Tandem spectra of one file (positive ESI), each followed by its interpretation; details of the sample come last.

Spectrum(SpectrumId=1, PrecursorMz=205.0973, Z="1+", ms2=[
    (205.0977, 269, "precursor"),
    (200.2351, 13),
    (188.0708, 999, "C11H10NO2+ loss of NH3"),
    (170.0596, 61, "C11H8NO+ loss of H2O + NH3"),
    (163.0493, 20),
    (160.0755, 31, "C10H10NO+ loss of CH3NO"),
    (159.0921, 94, "C10H11N2+ loss of CH2O2"),
    (146.0602, 917, "C9H8NO+ loss of C2H5NO"),
    (144.0809, 187, "C10H10N+ loss of CH3NO2"),
    (132.0807, 78, "C9H10N+ loss of C2H3NO2"),
    (130.0655, 14, "C9H8N+ loss of C2H5NO2"),
    (120.0807, 18),
    (118.0656, 125, "C8H8N+ loss of C3H5NO2"),
    (117.0698, 12, "C9H9+ loss of C2H4N2O2"),
    (113.9635, 24),
    (94.0292, 64),
    (74.0968, 35),
    (74.0240, 19, "C2H4NO2+")
])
[M+H]+ of Tryptophan (C11H12N2O2); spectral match. NC(Cc1c[nH]c2ccccc12)C(=O)O Alternative with the same formula: O=C(O)CNCc1c[nH]c2ccccc12. Retention 3.6 min.

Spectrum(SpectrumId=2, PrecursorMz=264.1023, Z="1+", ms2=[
    (264.1016, 482, "precursor"),
    (246.0912, 37),
    (166.0859, 45),
    (147.0442, 999, "C9H7O2+"),
    (144.0446, 103, "C9H6NO+"),
    (120.0810, 117),
    (119.0497, 123, "C8H7O+"),
    (118.0652, 189, "C8H8N+"),
    (117.0582, 37),
    (105.0339, 505, "C7H5O+"),
    (91.0546, 48, "C7H7+"),
    (69.0839, 35),
    (60.0816, 30)
])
C17H14NO2+; most likely C17H13NO2 as [M+H]+. No structure assigned. Confidence 0.93. Retention 3.6 min.
Chance of each structure for C17H13NO2 [M+H]+: 1-(1H-indol-3-yl)-3-phenylpropane-1,2-dione, O=C(Cc1ccccc1)C(=O)c1c[nH]c2ccccc12: 0.14; C#Cc1ccccc1NC(=O)C=Cc1ccc(O)cc1 (in silico): 0.09; 3-(4-hydroxyphenyl)-1-(1H-indol-3-yl)prop-2-en-1-one, O=C(C=Cc1ccc(O)cc1)c1c[nH]c2ccccc12: 0.09; 3-(4-hydroxyphenyl)-1-(1H-indol-2-yl)prop-2-en-1-one, O=C(C=Cc1ccc(O)cc1)c1cc2ccccc2[nH]1: 0.05; other: 0.63

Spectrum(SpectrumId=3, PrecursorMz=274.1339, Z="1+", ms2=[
    (274.1339, 999, "precursor"),
    (272.1180, 19),
    (257.1070, 8, "C18H13N2+ loss of NH3"),
    (228.1381, 46),
    (200.1422, 8),
    (176.0833, 7),
    (175.0867, 28),
    (157.0760, 10, "C10H9N2+"),
    (145.0762, 141, "C9H9N2+"),
    (144.0445, 15),
    (130.0653, 104, "C9H8N+"),
    (117.0576, 11),
    (116.0496, 12, "C8H6N+"),
    (70.0656, 10, "C4H8N+")
])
C18H16N3+; most likely C18H15N3 as [M+H]+. No structure assigned. Confidence 0.94. Retention 3.6 min.
Chance of each structure for C18H15N3 [M+H]+: Cc1nc(Cc2c[nH]c3ccccc23)nc2ccccc12 (in silico): 0.15; 2-(indol-1-ylmethyl)-4-methylquinazoline, Cc1nc(Cn2ccc3ccccc32)nc2ccccc12: 0.06; other: 0.79

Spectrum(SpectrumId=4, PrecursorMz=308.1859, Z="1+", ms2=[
    (290.2119, 32),
    (216.0115, 20),
    (182.0813, 515, "C9H12NO3+ (piece *NC(Cc1ccc(O)cc1)C(=O)O)"),
    (165.0548, 553, "C9H9O3+ (piece *C(Cc1ccc(O)cc1)C(=O)O)"),
    (152.0710, 16),
    (147.0442, 71, "C9H7O2+"),
    (136.0758, 999, "C8H10NO+ tyrosine immonium"),
    (127.1118, 44, "C8H15O+ (piece *C(=O)CCCCCCC)"),
    (123.0443, 113, "C7H7O2+"),
    (119.0494, 74, "C8H7O+"),
    (109.1014, 16, "C8H13+"),
    (91.0548, 19, "C7H7+ benzyl/tropylium"),
    (62.9825, 31),
    (57.0706, 233, "C4H9+ (piece *CCCC)")
])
Tyr-C8:0, C17H25NO4, [M+H]+, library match (level 2). SMILES CCCCCCCC(=O)NC(Cc1ccc(O)cc1)C(=O)O. Retention 3.6 min.

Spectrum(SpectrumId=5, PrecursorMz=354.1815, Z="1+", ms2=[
    (354.1798, 65, "precursor"),
    (309.1597, 61, "C19H21N2O2+ loss of CH3NO"),
    (255.9820, 169),
    (240.1386, 79, "C16H18NO+"),
    (233.9558, 24),
    (219.7632, 83),
    (209.9756, 37),
    (209.1286, 999, "C11H17N2O2+"),
    (181.1335, 70, "C10H17N2O+"),
    (176.0156, 79),
    (155.1178, 64, "C8H15N2O+"),
    (153.1391, 135, "C9H17N2+"),
    (127.0505, 43, "C5H7N2O2+"),
    (120.0813, 157, "C8H10N+"),
    (98.0611, 30),
    (86.0969, 46, "C5H12N+"),
    (74.0970, 100, "C4H12N+"),
    (71.0861, 72, "C5H11+")
])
Ion formula probably C20H24N3O3+. Confidence 0.51. Retention 3.6 min.

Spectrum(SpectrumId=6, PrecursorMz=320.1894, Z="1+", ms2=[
    (292.1133, 80),
    (274.1036, 89),
    (256.2223, 45),
    (256.1909, 999, "C14H26NO3+ loss of CH4OS"),
    (210.1856, 279, "C13H24NO+"),
    (180.1754, 52, "C12H22N+"),
    (166.0535, 697, "C5H12NO3S+"),
    (149.0268, 191, "C5H9O3S+"),
    (105.0699, 40),
    (102.0554, 120, "C4H8NO2+"),
    (95.0869, 38),
    (91.0550, 95, "C7H7+"),
    (75.0269, 318, "C3H7S+"),
    (74.0243, 599, "C2H4NO2+"),
    (71.0862, 38),
    (56.0502, 413, "C3H6N+")
])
C15H30NO4S+; most likely C15H29NO4S as [M+H]+. No structure assigned. Confidence 0.95. Retention 3.6 min.
Chance of each structure for C15H29NO4S [M+H]+: 2-(decanoylamino)-4-methylsulfinylbutanoic acid, CCCCCCCCCC(=O)NC(CCS(C)=O)C(=O)O (in silico): 0.12; other: 0.88

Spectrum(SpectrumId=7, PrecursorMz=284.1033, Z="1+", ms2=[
    (284.1029, 260, "precursor"),
    (238.0976, 999, "C14H12N3O+ loss of CH2O2"),
    (213.0659, 617, "C12H9N2O2+ loss of C3H5NO"),
    (185.0711, 887, "C11H9N2O+ loss of C4H5NO2"),
    (167.0607, 52, "C11H7N2+"),
    (130.0658, 27),
    (102.0555, 67, "C4H8NO2+"),
    (84.0449, 42, "C4H6NO+")
])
C15H14N3O3+; most likely C15H13N3O3 as [M+H]+. No structure assigned. Confidence 1.00. Retention 3.6 min.
Chance of each structure for C15H13N3O3 [M+H]+: 2-(9H-pyrido[3,4-b]indole-3-carbonylamino)propanoic acid, CC(NC(=O)c1cc2c(cn1)[nH]c1ccccc12)C(=O)O: 0.29; CC(NC(=O)c1nccc2c1[nH]c1ccccc12)C(=O)O (in silico): 0.15; other: 0.56

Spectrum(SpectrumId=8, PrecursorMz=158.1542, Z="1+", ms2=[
    (158.1541, 999, "precursor"),
    (148.0186, 8),
    (146.9614, 6),
    (128.9510, 6),
    (125.0028, 152),
    (116.1072, 16),
    (113.0602, 15),
    (106.9925, 38),
    (102.0918, 419, "C5H12NO+ loss of C4H8"),
    (97.0082, 48),
    (88.0763, 55, "C4H10NO+ loss of C5H10"),
    (78.9977, 15),
    (74.0608, 22, "C3H8NO+ loss of C6H12"),
    (72.0814, 16),
    (71.0862, 15),
    (57.0706, 176, "C4H9+"),
    (55.9352, 9)
])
Ion formula C9H20NO+; adduct and structure open. Confidence 1.00. Retention 3.6 min.

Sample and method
Sample origin: Bacillus subtilis
Treatment: sulfamethoxazole
Study: ChemProp2-Xenobiotic Metabolism
